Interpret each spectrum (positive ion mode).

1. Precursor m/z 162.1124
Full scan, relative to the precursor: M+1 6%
55.0550 1
57.0707 1 C4H9+
58.0664 1
60.0452 2 C2H6NO+
60.0815 11 C3H10N+
70.0658 1
74.0607 1
85.0290 5 C4H5O2+ (C3H11NO lost)
89.0603 1 C4H9O2+ (C3H7NO lost)
102.0918 5 C5H12NO+ (C2H4O2 lost)
103.0394 22 C4H7O3+ (C3H9N lost)
116.0709 2 C5H10NO2+ (C2H6O lost)
146.0272 1
162.1125 100 C7H16NO3+ (precursor)
The ion is C7H16NO3+. It comes off at 7.0 min. Collision energy 35.

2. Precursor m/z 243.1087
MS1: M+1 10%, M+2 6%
70.0658 29 C4H8N+
84.0450 4
84.0814 8 C5H10N+
86.0970 28 C5H12N+
110.0716 43 C5H8N3+
112.0509 100 C4H6N3O+
129.1024 6 C6H13N2O+
130.0500 4 C5H8NO3+
147.0764 11 C5H11N2O3+ (C4H4N2O lost)
147.1128 4 C6H15N2O2+ (C3N2O2 lost)
152.0820 3
156.0769 47 C6H10N3O2+ (C3H5NO2 lost)
181.0972 3
197.1034 5 C8H13N4O2+ (CH2O2 lost)
209.0558 18
225.0981 14 C9H13N4O3+ (H2O lost)
226.0824 3
243.1089 12 C9H15N4O4+ (precursor)
The ion is C9H15N4O4+. It comes off at 7.0 min. Collision energy 35.

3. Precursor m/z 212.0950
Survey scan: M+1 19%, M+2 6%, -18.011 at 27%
53.0240 1
70.0658 1 C4H8N+
72.0815 3 C4H10N+
90.0919 7 C4H12NO+
110.0716 1
123.0112 7 C3H7O3S+ (C4H11NO lost)
156.0769 1
158.0648 1 C7H12NOS+ (3 H2O lost)
166.0975 1
168.0690 4 C5H14NO3S+ (C2H4O lost)
195.0763 1
212.0950 100 C7H18NO4S+ (precursor)
The ion is C7H18NO4S+. Likely class: Organic sulfonic acids and derivatives. It comes off at 7.0 min. Collision energy 35.
Possible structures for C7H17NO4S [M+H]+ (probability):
C[N+](C)(CCO)CCCS(=O)(=O)[O-], p=30%
none of these, p=70%

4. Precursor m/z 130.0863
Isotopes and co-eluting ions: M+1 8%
84.0451 2
84.0814 100 C5H10N+ (CH2O2 lost)
85.0847 2
130.0864 38 C6H12NO2+ (precursor)
The ion is C6H12NO2+. Likely class: Carboxylic acids and derivatives. Possibly formed in the source. It comes off at 7.0 min. Collision energy 35.

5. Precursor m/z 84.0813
55.0550 3 C4H7+ (CH3N lost)
56.0503 16 C3H6N+ (C2H4 lost)
63.0742 3
84.0814 100 C5H10N+ (precursor)
The ion is C5H10N+. It comes off at 7.0 min. Collision energy 35.
Possible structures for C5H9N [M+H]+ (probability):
Pentanenitrile, CCCCC#N, p=13%
2-Methylbutyronitrile, CCC(C)C#N, p=3%
2-methyl-1-azabicyclo[1.1.1]pentane, CC1C2CN1C2, p=3%
none of these, p=81%

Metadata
Source: Bacteroides thetaiotaomicron
MS platform: Thermo Q-Exactive HF
Sample: treatment: 13C-labelled inulin tracer; strain: ATCC 29148; material: microbial cells; time: 24 h; method: HILIC-HRMS
Project: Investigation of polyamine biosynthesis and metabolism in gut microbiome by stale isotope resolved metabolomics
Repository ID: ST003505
